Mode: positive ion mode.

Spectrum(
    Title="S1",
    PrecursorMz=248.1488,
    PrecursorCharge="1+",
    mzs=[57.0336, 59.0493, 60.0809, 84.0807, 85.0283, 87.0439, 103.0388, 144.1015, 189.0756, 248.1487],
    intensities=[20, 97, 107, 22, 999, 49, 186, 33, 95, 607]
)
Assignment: [M+H]+ of CAR 4:0;O, C11H21NO5; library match, given at the level the spectrum supports. It comes off at 1.1 min.
Peaks: 60.0809: C3H10N+ (loss of C8H12O5) | 85.0283: C4H5O2+ (loss of C7H17NO3) | 103.0388: C4H7O3+ (loss of C7H15NO2) | 144.1015: C7H14NO2+ (loss of C4H8O3) | 189.0756: C8H13O5+ (loss of C3H9N) | 248.1487: precursor

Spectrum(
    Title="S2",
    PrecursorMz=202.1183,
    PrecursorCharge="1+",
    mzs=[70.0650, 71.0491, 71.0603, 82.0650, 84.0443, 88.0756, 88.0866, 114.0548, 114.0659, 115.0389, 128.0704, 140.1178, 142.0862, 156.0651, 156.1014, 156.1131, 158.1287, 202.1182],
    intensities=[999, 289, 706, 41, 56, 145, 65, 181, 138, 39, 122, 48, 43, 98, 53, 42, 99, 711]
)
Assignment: Likely formula C8H15N3O3 ([M+H]+, ion C8H16N3O3+). Class: Carboxylic acids and derivatives. It comes off at 1.2 min.
Peaks: 70.0650: C4H8N+ (loss of C4H8N2O3) | 71.0491: C4H7O+ (loss of C4H9N3O2) | 71.0603: C3H7N2+ (loss of C5H9NO3) | 82.0650: C5H8N+ (loss of C3H8N2O3) | 84.0443: C4H6NO+ (loss of C4H10N2O2) | 88.0756: C4H10NO+ (loss of C4H6N2O2) | 88.0866: C3H10N3+ (loss of C5H6O3) | 114.0548: C5H8NO2+ (loss of C3H8N2O) | 114.0659: C4H8N3O+ (loss of C4H8O2) | 128.0704: C6H10NO2+ (loss of C2H6N2O) | 140.1178: C7H14N3+ (loss of CH2O3) | 142.0862: C7H12NO2+ (loss of CH4N2O) | 156.0651: C7H10NO3+ (loss of CH6N2) | 156.1131: C7H14N3O+ (loss of CH2O2) | 158.1287: C7H16N3O+ (loss of CO2) | 202.1182: precursor
Structure candidates for C8H15N3O3 [M+H]+, most likely first: 2-Oxo-5-(3,3-dimethylguanidine-1-yl)pentanoic acid, CN(C)C(N)=NCCCC(=O)C(=O)O 0.44 | 5-(3,3'-dimethylguanidino)-2-oxopentanoate, CN=C(NC)NCCCC(=O)C(=O)O 0.18 | none of these 0.38

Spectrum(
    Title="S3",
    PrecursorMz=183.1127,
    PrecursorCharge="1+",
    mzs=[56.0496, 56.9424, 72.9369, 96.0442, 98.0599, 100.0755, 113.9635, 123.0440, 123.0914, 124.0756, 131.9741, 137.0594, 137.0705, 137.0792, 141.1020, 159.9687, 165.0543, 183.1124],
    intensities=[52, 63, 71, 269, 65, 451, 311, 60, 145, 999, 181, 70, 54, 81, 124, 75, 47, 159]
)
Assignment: Composition C9H15N2O2+; not identified further. It comes off at 1.4 min.
Peaks: 56.0496: C3H6N+ (loss of C6H9NO2) | 96.0442: C5H6NO+ (loss of C4H9NO) | 98.0599: C5H8NO+ (loss of C4H7NO) | 100.0755: C5H10NO+ (loss of C4H5NO) | 123.0440: C7H7O2+ (loss of C2H8N2) | 123.0914: C7H11N2+ (loss of C2H4O2) | 124.0756: C7H10NO+ (loss of C2H5NO) | 137.0594: C8H9O2+ (loss of CH6N2) | 137.0705: C7H9N2O+ (loss of C2H6O) | 141.1020: C7H13N2O+ (loss of C2H2O) | 183.1124: precursor
Structure candidates for C9H14N2O2 [M+H]+, most likely first: CC(=O)NCCCN1CC=CC1=O (in silico) 0.09 | CC#CC(=O)NCCCNC(C)=O (in silico) 0.04 | none of these 0.87

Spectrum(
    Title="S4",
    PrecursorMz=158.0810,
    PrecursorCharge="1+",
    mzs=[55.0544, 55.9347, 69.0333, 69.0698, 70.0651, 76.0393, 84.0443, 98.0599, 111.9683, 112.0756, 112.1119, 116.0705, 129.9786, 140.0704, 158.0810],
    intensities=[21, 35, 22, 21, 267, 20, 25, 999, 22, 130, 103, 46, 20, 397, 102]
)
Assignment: Level 3: related to the [M+H-2H2O]+ ion of pantothenic acid, CC(C)(CO)C(O)C(=O)NCCC(=O)O, with -C2H2 (-26.0157 Da). That gives C7H12NO3+. Treat the relationship as a lead only. It comes off at 1.8 min.
Peaks: 55.0544: C4H7+ (loss of C3H5NO3) | 69.0333: C4H5O+ (loss of C3H7NO2) | 69.0698: C5H9+ (loss of C2H3NO3) | 70.0651: C4H8N+ (loss of C3H4O3) | 98.0599: C5H8NO+ (loss of C2H4O2) | 112.0756: C6H10NO+ (loss of CH2O2) | 116.0705: C5H10NO2+ (loss of C2H2O) | 140.0704: C7H10NO2+ (loss of H2O) | 158.0810: precursor

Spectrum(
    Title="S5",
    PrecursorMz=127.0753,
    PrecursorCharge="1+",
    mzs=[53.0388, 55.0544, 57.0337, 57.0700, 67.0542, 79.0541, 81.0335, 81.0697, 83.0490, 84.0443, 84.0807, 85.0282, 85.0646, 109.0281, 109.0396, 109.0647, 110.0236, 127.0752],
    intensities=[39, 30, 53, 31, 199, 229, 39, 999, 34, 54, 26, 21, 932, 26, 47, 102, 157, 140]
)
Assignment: Composition C7H11O2+; not identified further. It comes off at 2.1 min.
Peaks: 57.0337: C3H5O+ (loss of C4H6O) | 67.0542: C5H7+ (loss of C2H4O2) | 79.0541: C6H7+ (loss of CH4O2) | 81.0697: C6H9+ (loss of CH2O2) | 85.0646: C5H9O+ (loss of C2H2O) | 109.0647: C7H9O+ (loss of H2O) | 127.0752: precursor

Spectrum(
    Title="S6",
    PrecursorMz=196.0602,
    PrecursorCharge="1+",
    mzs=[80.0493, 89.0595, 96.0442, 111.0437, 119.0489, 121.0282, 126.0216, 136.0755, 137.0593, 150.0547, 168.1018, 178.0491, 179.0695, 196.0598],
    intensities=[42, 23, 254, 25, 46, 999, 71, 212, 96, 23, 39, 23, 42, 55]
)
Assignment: Likely formula C9H9NO4 ([M+H]+, ion C9H10NO4+). It comes off at 2.1 min.
Peaks: 80.0493: C5H6N+ (loss of C4H4O4) | 96.0442: C5H6NO+ (loss of C4H4O3) | 119.0489: C8H7O+ (loss of CH3NO3) | 121.0282: C7H5O2+ (loss of C2H5NO2) | 137.0593: C8H9O2+ (loss of CHNO2) | 196.0598: precursor
Structure candidates for C9H9NO4 [M+H]+, most likely first: m-Hydroxyhippuric acid, O=C(O)CNC(=O)c1cccc(O)c1 0.30 | Salicyluric acid, O=C(O)CNC(=O)c1ccccc1O 0.06 | 4-Hydroxyhippuric acid, O=C(O)CNC(=O)c1ccc(O)cc1 0.04 | none of these 0.60

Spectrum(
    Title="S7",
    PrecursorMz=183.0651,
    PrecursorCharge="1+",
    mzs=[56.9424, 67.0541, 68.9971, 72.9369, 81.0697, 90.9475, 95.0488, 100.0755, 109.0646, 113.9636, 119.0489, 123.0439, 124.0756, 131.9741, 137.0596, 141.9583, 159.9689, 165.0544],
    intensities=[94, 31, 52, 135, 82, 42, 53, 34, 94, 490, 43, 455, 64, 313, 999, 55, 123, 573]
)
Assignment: Likely formula C9H10O4 ([M+H]+, ion C9H11O4+). It comes off at 2.3 min.
Peaks: 68.9971: C3HO2+ (loss of C6H10O2) | 81.0697: C6H9+ (loss of C3H2O4) | 95.0488: C6H7O+ (loss of C3H4O3) | 109.0646: C7H9O+ (loss of C2H2O3) | 119.0489: C8H7O+ (loss of CH2O2 + H2O) | 123.0439: C7H7O2+ (loss of C2H4O2) | 137.0596: C8H9O2+ (loss of CH2O2) | 165.0544: C9H9O3+ (loss of H2O)
Structure candidates for C9H10O4 [M+H]+, most likely first: 3,5-Dihydroxyphenylpropionoic acid, O=C(O)CCc1cc(O)cc(O)c1 0.49 | Dictyofuran A, Cc1cc2c(o1)CC(O)C(O)C2=O 0.04 | none of these 0.47

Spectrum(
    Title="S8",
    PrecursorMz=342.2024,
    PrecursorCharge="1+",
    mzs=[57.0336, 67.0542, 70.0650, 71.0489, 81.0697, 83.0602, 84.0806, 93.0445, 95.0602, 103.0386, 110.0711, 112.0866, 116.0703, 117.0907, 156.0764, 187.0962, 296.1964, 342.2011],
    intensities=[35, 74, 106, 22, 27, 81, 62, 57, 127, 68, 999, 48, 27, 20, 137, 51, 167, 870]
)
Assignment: Level 3: related to the [M+H]+ ion of a known compound, CCCCCCCCC(=O)NC(Cc1c[nH]cn1)C(=O)O, with +CH2O2 (+46.0055 Da). So [M+H]+ of C16H27N3O5. Treat the relationship as a lead only. It comes off at 3.1 min.
Peaks: 70.0650: C4H8N+ | 71.0489: C4H7O+ | 81.0697: C6H9+ | 83.0602: C4H7N2+ | 84.0806: C5H10N+ | 93.0445: C5H5N2+ | 95.0602: C5H7N2+ | 110.0711: C5H8N3+ | 112.0866: C5H10N3+ | 116.0703: C5H10NO2+ | 156.0764: C6H10N3O2+ (loss of C10H18O3) | 296.1964: C15H26N3O3+ (loss of CH2O2) | 342.2011: precursor

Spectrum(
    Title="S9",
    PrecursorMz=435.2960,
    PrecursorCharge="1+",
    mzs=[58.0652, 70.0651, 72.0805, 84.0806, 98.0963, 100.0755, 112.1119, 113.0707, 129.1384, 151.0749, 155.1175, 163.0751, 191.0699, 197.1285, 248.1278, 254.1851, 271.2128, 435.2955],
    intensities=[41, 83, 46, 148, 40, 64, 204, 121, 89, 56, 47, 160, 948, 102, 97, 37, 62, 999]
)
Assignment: Formula only (level 4): C23H38N4O4, [M+H]+. It comes off at 3.2 min.
Peaks: 58.0652: C3H8N+ | 70.0651: C4H8N+ | 72.0805: C4H10N+ | 84.0806: C5H10N+ | 98.0963: C6H12N+ | 100.0755: C5H10NO+ | 112.1119: C7H14N+ | 113.0707: C5H9N2O+ | 129.1384: C7H17N2+ | 151.0749: C9H11O2+ | 155.1175: C8H15N2O+ | 163.0751: C10H11O2+ | 191.0699: C11H11O3+ | 197.1285: C10H17N2O2+ | 248.1278: C14H18NO3+ (loss of C9H21N3O) | 271.2128: C13H27N4O2+ (loss of C10H12O2) | 435.2955: precursor

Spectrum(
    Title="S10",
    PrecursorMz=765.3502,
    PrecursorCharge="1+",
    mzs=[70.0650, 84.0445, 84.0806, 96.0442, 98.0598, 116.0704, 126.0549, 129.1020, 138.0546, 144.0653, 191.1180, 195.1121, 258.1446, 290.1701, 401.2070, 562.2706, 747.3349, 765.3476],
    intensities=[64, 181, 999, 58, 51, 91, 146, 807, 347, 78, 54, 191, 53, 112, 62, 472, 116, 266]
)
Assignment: Likely formula C31H52N6O16 ([M+H]+, ion C31H53N6O16+). It comes off at 3.3 min.
Peaks: 70.0650: C4H8N+ | 84.0445: C4H6NO+ | 84.0806: C5H10N+ | 96.0442: C5H6NO+ | 98.0598: C5H8NO+ | 116.0704: C5H10NO2+ | 126.0549: C6H8NO2+ | 129.1020: C6H13N2O+ | 138.0546: C7H8NO2+ | 144.0653: C6H10NO3+ | 191.1180: C11H15N2O+ | 195.1121: C10H15N2O2+ | 258.1446: C11H20N3O4+ | 290.1701: C12H24N3O5+ | 562.2706: C23H40N5O11+ | 765.3476: precursor
Structure candidates for C31H52N6O16 [M+H]+, most likely first: CC(=O)NC1C(O)OC(CO)C(O)C1OC(C)C(=O)NC(C)C(=O)NC(CCC(=O)NC(CCCCN)C(=O)NC(C)C(=O)OC(C)C(=O)O)C(=O)O (in silico) 0.17 | none of these 0.83

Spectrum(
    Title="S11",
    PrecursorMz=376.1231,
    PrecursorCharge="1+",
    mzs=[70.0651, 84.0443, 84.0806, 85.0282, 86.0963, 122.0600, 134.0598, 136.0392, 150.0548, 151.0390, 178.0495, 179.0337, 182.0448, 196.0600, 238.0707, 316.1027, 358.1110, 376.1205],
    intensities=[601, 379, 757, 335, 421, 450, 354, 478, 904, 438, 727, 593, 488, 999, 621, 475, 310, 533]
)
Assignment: No confident match or formula. It comes off at 3.4 min.

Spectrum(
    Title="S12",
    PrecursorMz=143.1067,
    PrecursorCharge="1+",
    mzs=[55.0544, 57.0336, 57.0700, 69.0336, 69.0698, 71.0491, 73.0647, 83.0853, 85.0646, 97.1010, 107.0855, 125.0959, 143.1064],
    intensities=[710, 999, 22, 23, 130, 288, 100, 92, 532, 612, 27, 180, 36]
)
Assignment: Composition C8H15O2+; not identified further. It comes off at 3.6 min.
Peaks: 55.0544: C4H7+ (loss of C4H8O2) | 57.0336: C3H5O+ (loss of C5H10O) | 69.0698: C5H9+ (loss of C3H6O2) | 71.0491: C4H7O+ (loss of C4H8O) | 73.0647: C4H9O+ (loss of C4H6O) | 83.0853: C6H11+ (loss of C2H4O2) | 85.0646: C5H9O+ (loss of C3H6O) | 97.1010: C7H13+ (loss of CH2O2) | 125.0959: C8H13O+ (loss of H2O) | 143.1064: precursor

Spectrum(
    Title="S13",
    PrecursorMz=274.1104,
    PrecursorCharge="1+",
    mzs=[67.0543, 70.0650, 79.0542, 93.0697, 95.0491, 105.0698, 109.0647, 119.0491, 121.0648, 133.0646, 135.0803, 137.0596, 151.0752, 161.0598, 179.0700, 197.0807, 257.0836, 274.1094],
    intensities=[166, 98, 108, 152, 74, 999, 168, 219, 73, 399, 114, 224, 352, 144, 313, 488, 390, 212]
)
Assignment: Tentative composition C12H20NO4S+. It comes off at 3.7 min.
Peaks: 67.0543: C5H7+ | 79.0542: C6H7+ (loss of C6H13NO4S) | 93.0697: C7H9+ (loss of C5H11NO4S) | 95.0491: C6H7O+ (loss of C6H13NO3S) | 105.0698: C8H9+ (loss of C4H11NO4S) | 109.0647: C7H9O+ (loss of C5H11NO3S) | 119.0491: C8H7O+ (loss of C4H13NO3S) | 121.0648: C8H9O+ (loss of C4H11NO3S) | 133.0646: C9H9O+ (loss of C3H11NO3S) | 135.0803: C9H11O+ (loss of C3H9NO3S) | 137.0596: C8H9O2+ (loss of C4H11NO2S) | 151.0752: C9H11O2+ (loss of C3H9NO2S) | 161.0598: C10H9O2+ (loss of C2H11NO2S) | 179.0700: C10H11O3+ (loss of C2H9NOS) | 197.0807: C10H13O4+ (loss of C2H7NS) | 257.0836: C12H17O4S+ (loss of NH3) | 274.1094: precursor

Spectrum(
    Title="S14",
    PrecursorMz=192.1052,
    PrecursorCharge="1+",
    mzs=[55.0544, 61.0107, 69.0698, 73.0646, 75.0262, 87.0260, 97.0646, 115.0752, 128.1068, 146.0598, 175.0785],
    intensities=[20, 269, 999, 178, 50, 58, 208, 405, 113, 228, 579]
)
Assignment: Composition C8H18NO2S+; not identified further. It comes off at 3.7 min.
Peaks: 61.0107: C2H5S+ (loss of C6H13NO2) | 69.0698: C5H9+ (loss of C3H9NO2S) | 73.0646: C4H9O+ (loss of C4H9NOS) | 75.0262: C3H7S+ (loss of C5H11NO2) | 87.0260: C4H7S+ (loss of C4H11NO2) | 97.0646: C6H9O+ (loss of C2H9NOS) | 115.0752: C6H11O2+ (loss of C2H7NS) | 128.1068: C7H14NO+ (loss of CH4OS) | 175.0785: C8H15O2S+ (loss of NH3)
Structure candidates for C8H17NO2S [M+H]+, most likely first: 6-(2-aminoethylsulfanyl)hexanoic acid, NCCSCCCCCC(=O)O 0.16 | O=C(O)CCCCCNCCS (in silico) 0.05 | none of these 0.79

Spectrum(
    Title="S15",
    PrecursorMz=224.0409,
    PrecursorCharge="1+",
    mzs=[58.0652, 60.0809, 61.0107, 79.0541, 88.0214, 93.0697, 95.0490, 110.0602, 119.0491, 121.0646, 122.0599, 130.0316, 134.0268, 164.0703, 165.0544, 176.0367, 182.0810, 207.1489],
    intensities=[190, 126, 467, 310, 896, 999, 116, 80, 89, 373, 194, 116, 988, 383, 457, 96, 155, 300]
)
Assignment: Likely formula C7H13NO3S2 ([M+H]+, ion C7H14NO3S2+). It comes off at 3.9 min.
Peaks: 58.0652: C3H8N+ (loss of C4H6O3S2) | 60.0809: C3H10N+ (loss of C4H4O3S2) | 61.0107: C2H5S+ (loss of C5H9NO3S) | 79.0541: C6H7+ (loss of CH7NO3S2) | 88.0214: C3H6NS+ (loss of C4H8O3S) | 93.0697: C7H9+ (loss of H5NO3S2) | 95.0490: C6H7O+ (loss of CH7NO2S2) | 110.0602: C6H8NO+ (loss of CH6O2S2) | 122.0599: C7H8NO+ (loss of H6O2S2) | 130.0316: C5H8NOS+ (loss of C2H6O2S) | 134.0268: C4H8NO2S+ (loss of C3H6OS) | 176.0367: C6H10NO3S+ (loss of CH4S)
Structure candidates for C7H13NO3S2 [M+H]+, most likely first: 2-acetamido-3-(methylsulfanylmethylsulfanyl)propanoic acid, CSCSCC(NC(C)=O)C(=O)O 0.40 | 2-acetamido-4-(methyldisulfanyl)butanoic acid, CSSCCC(NC(C)=O)C(=O)O 0.04 | none of these 0.56

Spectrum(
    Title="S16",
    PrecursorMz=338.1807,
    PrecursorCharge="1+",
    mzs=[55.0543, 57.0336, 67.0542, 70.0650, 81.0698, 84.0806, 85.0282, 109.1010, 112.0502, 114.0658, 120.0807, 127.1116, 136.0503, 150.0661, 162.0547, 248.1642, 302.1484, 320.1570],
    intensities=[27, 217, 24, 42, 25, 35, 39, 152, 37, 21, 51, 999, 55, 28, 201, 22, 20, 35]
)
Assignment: Composition C14H28NO8+; not identified further. It comes off at 4.0 min.
Peaks: 57.0336: C3H5O+ | 109.1010: C8H13+ | 127.1116: C8H15O+ | 162.0547: C9H8NO2+ (loss of C5H20O6)

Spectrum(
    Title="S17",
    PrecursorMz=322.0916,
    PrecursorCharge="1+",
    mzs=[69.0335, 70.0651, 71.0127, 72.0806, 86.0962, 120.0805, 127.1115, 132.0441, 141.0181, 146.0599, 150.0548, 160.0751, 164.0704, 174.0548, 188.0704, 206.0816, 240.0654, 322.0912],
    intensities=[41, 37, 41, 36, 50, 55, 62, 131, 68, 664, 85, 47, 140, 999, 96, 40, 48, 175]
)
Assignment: Tentative composition C15H16NO7+. Another ion of the same compound would help confirm this. It comes off at 4.0 min.
Peaks: 69.0335: C4H5O+ | 71.0127: C3H3O2+ | 120.0805: C8H10N+ | 132.0441: C8H6NO+ (loss of C7H10O6) | 141.0181: C6H5O4+ (loss of C9H11NO3) | 146.0599: C9H8NO+ (loss of C6H8O6) | 150.0548: C8H8NO2+ (loss of C7H8O5) | 160.0751: C10H10NO+ (loss of C5H6O6) | 164.0704: C9H10NO2+ (loss of C6H6O5) | 174.0548: C10H8NO2+ (loss of C5H8O5) | 188.0704: C11H10NO2+ (loss of C4H6O5) | 206.0816: C11H12NO3+ (loss of C4H4O4) | 240.0654: C14H10NO3+ (loss of CH6O4) | 322.0912: precursor

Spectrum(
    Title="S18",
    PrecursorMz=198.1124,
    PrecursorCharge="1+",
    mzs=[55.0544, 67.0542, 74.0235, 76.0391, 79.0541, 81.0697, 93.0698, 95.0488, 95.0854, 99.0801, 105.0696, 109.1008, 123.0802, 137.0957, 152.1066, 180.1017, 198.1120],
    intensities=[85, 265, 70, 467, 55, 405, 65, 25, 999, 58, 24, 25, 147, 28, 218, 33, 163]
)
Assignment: Composition C10H16NO3+; not identified further. It comes off at 4.2 min.
Peaks: 55.0544: C4H7+ (loss of C6H9NO3) | 67.0542: C5H7+ (loss of C5H9NO3) | 74.0235: C2H4NO2+ (loss of C8H12O) | 76.0391: C2H6NO2+ (loss of C8H10O) | 79.0541: C6H7+ (loss of C4H9NO3) | 81.0697: C6H9+ (loss of C4H7NO3) | 93.0698: C7H9+ (loss of C3H7NO3) | 95.0854: C7H11+ (loss of C3H5NO3) | 99.0801: C6H11O+ (loss of C4H5NO2) | 123.0802: C8H11O+ (loss of C2H5NO2) | 152.1066: C9H14NO+ (loss of CH2O2) | 198.1120: precursor

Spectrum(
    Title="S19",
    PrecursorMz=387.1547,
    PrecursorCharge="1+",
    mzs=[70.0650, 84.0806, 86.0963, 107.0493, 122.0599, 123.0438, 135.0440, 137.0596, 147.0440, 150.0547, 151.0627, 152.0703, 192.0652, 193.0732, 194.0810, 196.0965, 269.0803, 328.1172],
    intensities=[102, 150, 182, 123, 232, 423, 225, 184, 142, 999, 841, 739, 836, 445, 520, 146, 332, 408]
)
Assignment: Composition C20H23N2O6+; not identified further. Class: Benzodioxanes. It comes off at 4.3 min.
Peaks: 70.0650: C4H8N+ | 84.0806: C5H10N+ | 86.0963: C5H12N+ | 107.0493: C7H7O+ | 122.0599: C7H8NO+ | 123.0438: C7H7O2+ | 135.0440: C8H7O2+ | 137.0596: C8H9O2+ | 147.0440: C9H7O2+ | 150.0547: C8H8NO2+ | 151.0627: C8H9NO2+• | 152.0703: C8H10NO2+ | 192.0652: C10H10NO3+ (loss of C10H13NO3) | 193.0732: C10H11NO3+• | 194.0810: C10H12NO3+ (loss of C10H11NO3) | 196.0965: C10H14NO3+ (loss of C10H9NO3) | 269.0803: C16H13O4+ (loss of C4H10N2O2) | 328.1172: C18H18NO5+ (loss of C2H5NO)

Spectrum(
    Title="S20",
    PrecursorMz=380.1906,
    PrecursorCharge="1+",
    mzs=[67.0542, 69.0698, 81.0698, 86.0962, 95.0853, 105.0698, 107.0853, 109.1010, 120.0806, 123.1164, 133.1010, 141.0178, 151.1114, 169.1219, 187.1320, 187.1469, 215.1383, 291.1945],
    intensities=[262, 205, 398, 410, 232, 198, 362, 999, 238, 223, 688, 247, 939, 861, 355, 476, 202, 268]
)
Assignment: Composition C16H30NO9+; not identified further. It comes off at 4.4 min.
Peaks: 67.0542: C5H7+ | 69.0698: C5H9+ | 81.0698: C6H9+ | 95.0853: C7H11+ | 105.0698: C8H9+ | 107.0853: C8H11+ | 109.1010: C8H13+ | 123.1164: C9H15+ | 133.1010: C10H13+ | 141.0178: C6H5O4+ | 151.1114: C10H15O+ | 169.1219: C10H17O2+ | 187.1320: C10H19O3+ (loss of C6H11NO6) | 187.1469: C14H19+ (loss of C2H11NO9)

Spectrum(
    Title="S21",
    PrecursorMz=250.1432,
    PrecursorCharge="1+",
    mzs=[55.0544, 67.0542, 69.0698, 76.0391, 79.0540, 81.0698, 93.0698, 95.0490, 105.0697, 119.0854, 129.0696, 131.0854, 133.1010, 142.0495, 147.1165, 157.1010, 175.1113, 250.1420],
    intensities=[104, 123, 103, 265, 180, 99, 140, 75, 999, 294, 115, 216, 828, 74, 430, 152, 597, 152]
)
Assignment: Composition C14H20NO3+; not identified further. It comes off at 4.4 min.
Peaks: 55.0544: C4H7+ (loss of C10H13NO3) | 67.0542: C5H7+ (loss of C9H13NO3) | 69.0698: C5H9+ (loss of C9H11NO3) | 76.0391: C2H6NO2+ (loss of C12H14O) | 79.0540: C6H7+ (loss of C8H13NO3) | 81.0698: C6H9+ (loss of C8H11NO3) | 93.0698: C7H9+ (loss of C7H11NO3) | 95.0490: C6H7O+ (loss of C8H13NO2) | 105.0697: C8H9+ (loss of C6H11NO3) | 119.0854: C9H11+ (loss of C5H9NO3) | 129.0696: C10H9+ (loss of C4H11NO3) | 131.0854: C10H11+ (loss of C4H9NO3) | 133.1010: C10H13+ (loss of C4H7NO3) | 142.0495: C6H8NO3+ (loss of C8H12) | 147.1165: C11H15+ (loss of C3H5NO3) | 157.1010: C12H13+ (loss of C2H7NO3) | 175.1113: C12H15O+ (loss of C2H5NO2) | 250.1420: precursor

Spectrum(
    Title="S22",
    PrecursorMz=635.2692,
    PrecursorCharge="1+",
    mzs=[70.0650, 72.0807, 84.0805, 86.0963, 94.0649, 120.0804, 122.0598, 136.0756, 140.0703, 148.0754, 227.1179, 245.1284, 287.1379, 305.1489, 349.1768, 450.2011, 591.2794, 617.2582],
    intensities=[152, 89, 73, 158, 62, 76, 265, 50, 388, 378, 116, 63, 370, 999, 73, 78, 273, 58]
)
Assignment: Likely formula C33H38N4O9 ([M+H]+, ion C33H39N4O9+). It comes off at 4.5 min.
Peaks: 70.0650: C4H8N+ | 72.0807: C4H10N+ | 84.0805: C5H10N+ | 86.0963: C5H12N+ | 94.0649: C6H8N+ | 120.0804: C8H10N+ | 122.0598: C7H8NO+ | 136.0756: C8H10NO+ | 140.0703: C7H10NO2+ | 148.0754: C9H10NO+ | 227.1179: C14H15N2O+ | 245.1284: C14H17N2O2+ | 287.1379: C16H19N2O3+ | 305.1489: C16H21N2O4+ | 450.2011: C25H28N3O5+ (loss of C8H11NO4) | 591.2794: C32H39N4O7+ (loss of CO2) | 617.2582: C33H37N4O8+ (loss of H2O)

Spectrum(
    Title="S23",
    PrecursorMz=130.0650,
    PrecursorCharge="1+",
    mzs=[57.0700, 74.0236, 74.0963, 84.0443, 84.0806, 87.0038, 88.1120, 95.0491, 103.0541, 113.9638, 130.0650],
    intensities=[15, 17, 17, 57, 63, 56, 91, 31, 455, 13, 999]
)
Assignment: Composition C9H8N+; not identified further. It comes off at 4.5 min.
Peaks: 103.0541: C8H7+ (loss of HCN) | 130.0650: precursor

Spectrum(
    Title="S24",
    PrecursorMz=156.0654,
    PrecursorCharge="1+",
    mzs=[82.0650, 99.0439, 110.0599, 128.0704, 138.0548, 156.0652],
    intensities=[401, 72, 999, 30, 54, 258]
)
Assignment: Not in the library, but it fragments like ACPD (NC1(C(=O)O)CCC(C(=O)O)C1) offset by -18.0106 = -H2O. Ion formula C7H10NO3+. Suggests water lost: an anhydro form, or an in-source dehydration ion of the same compound. It comes off at 4.6 min.
Peaks: 82.0650: C5H8N+ (loss of C2H2O3) | 110.0599: C6H8NO+ (loss of CH2O2) | 128.0704: C6H10NO2+ (loss of CO) | 138.0548: C7H8NO2+ (loss of H2O) | 156.0652: precursor

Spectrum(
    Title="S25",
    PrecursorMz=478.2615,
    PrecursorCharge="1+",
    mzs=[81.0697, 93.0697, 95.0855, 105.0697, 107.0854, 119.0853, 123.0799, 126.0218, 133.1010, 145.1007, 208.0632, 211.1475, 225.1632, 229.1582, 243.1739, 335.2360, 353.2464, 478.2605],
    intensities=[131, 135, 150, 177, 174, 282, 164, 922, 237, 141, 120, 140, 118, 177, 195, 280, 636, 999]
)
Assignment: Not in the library, but it fragments like a known compound (CC(CCC(=O)NCCS(=O)(=O)O)C1CCC2C3C=CC4CC(=O)CCC4(C)C3CC(O)C12C) offset by -18.0106 = -H2O. That gives C26H40NO5S+. Suggests water lost: an anhydro form, or an in-source dehydration ion of the same compound. The formula is firmer than the structure. It comes off at 4.6 min.
Peaks: 81.0697: C6H9+ | 93.0697: C7H9+ | 95.0855: C7H11+ | 105.0697: C8H9+ | 107.0854: C8H11+ | 119.0853: C9H11+ | 123.0799: C8H11O+ | 126.0218: C2H8NO3S+ | 133.1010: C10H13+ | 145.1007: C11H13+ | 208.0632: C7H14NO4S+ | 211.1475: C16H19+ | 225.1632: C17H21+ | 229.1582: C16H21O+ | 243.1739: C17H23O+ | 335.2360: C24H31O+ (loss of C2H9NO4S) | 353.2464: C24H33O2+ (loss of C2H7NO3S) | 478.2605: precursor

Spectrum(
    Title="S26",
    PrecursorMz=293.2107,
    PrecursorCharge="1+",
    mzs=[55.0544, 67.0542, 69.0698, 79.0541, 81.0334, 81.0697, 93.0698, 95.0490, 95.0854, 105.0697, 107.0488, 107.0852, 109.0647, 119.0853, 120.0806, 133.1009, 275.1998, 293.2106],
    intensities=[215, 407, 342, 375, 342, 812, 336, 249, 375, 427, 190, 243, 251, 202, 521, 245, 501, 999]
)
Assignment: Lipid FA 18:3;O2 (C18H30O4, [M+H-H2O]+), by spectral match. It comes off at 4.7 min.
Peaks: 55.0544: C4H7+ | 67.0542: C5H7+ | 69.0698: C5H9+ | 79.0541: C6H7+ | 81.0334: C5H5O+ | 81.0697: C6H9+ | 93.0698: C7H9+ | 95.0490: C6H7O+ (loss of C12H22O2) | 95.0854: C7H11+ (loss of C11H18O3) | 105.0697: C8H9+ (loss of C10H20O3) | 107.0488: C7H7O+ (loss of C11H22O2) | 107.0852: C8H11+ (loss of C10H18O3) | 109.0647: C7H9O+ (loss of C11H20O2) | 119.0853: C9H11+ (loss of C9H18O3) | 133.1009: C10H13+ (loss of C8H16O3) | 275.1998: C18H27O2+ (loss of H2O) | 293.2106: precursor

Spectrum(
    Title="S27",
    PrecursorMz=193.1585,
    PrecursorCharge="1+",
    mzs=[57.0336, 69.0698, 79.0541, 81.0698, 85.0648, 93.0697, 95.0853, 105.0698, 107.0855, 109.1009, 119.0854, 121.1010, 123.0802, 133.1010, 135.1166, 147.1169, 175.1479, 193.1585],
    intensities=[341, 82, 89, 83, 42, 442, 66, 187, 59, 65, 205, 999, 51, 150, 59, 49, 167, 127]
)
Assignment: Composition C13H21O+; not identified further. It comes off at 5.0 min.
Peaks: 57.0336: C3H5O+ (loss of C10H16) | 69.0698: C5H9+ (loss of C8H12O) | 79.0541: C6H7+ (loss of C7H14O) | 81.0698: C6H9+ (loss of C7H12O) | 85.0648: C5H9O+ (loss of C8H12) | 93.0697: C7H9+ (loss of C6H12O) | 95.0853: C7H11+ (loss of C6H10O) | 105.0698: C8H9+ (loss of C5H12O) | 107.0855: C8H11+ (loss of C5H10O) | 109.1009: C8H13+ (loss of C5H8O) | 119.0854: C9H11+ (loss of C4H10O) | 123.0802: C8H11O+ (loss of C5H10) | 133.1010: C10H13+ (loss of C3H8O) | 135.1166: C10H15+ (loss of C3H6O) | 147.1169: C11H15+ (loss of C2H6O) | 175.1479: C13H19+ (loss of H2O) | 193.1585: precursor

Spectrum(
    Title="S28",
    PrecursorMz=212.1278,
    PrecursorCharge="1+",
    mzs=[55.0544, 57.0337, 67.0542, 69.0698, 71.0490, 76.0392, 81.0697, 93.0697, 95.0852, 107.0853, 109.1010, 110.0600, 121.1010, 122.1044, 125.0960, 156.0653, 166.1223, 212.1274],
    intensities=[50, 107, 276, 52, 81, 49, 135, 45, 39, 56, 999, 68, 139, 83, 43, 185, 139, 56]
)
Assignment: Composition C11H18NO3+; not identified further. It comes off at 5.1 min.
Peaks: 55.0544: C4H7+ (loss of C7H11NO3) | 57.0337: C3H5O+ (loss of C8H13NO2) | 67.0542: C5H7+ (loss of C6H11NO3) | 69.0698: C5H9+ (loss of C6H9NO3) | 71.0490: C4H7O+ (loss of C7H11NO2) | 76.0392: C2H6NO2+ (loss of C9H12O) | 81.0697: C6H9+ (loss of C5H9NO3) | 93.0697: C7H9+ (loss of C4H9NO3) | 107.0853: C8H11+ (loss of C3H7NO3) | 109.1010: C8H13+ (loss of C3H5NO3) | 110.0600: C6H8NO+ (loss of C5H10O2) | 125.0960: C8H13O+ (loss of C3H5NO2) | 156.0653: C7H10NO3+ (loss of C4H8) | 166.1223: C10H16NO+ (loss of CH2O2) | 212.1274: precursor

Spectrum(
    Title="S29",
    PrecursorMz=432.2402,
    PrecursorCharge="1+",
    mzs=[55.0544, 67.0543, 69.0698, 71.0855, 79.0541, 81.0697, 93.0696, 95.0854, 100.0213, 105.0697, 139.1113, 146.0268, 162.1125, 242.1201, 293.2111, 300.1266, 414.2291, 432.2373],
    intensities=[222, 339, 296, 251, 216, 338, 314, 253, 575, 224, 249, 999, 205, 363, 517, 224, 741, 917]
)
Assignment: No annotation. It comes off at 5.2 min.

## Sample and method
Organism: Mus musculus
Instrument: Q Exactive
Preparation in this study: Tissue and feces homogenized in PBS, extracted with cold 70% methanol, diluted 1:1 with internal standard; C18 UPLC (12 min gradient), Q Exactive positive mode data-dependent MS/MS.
Genotype: heterozygous Baat knockout
Extract: 70% methanol
Material: feces
Study: BAAT knockout mouse metabolome
Repository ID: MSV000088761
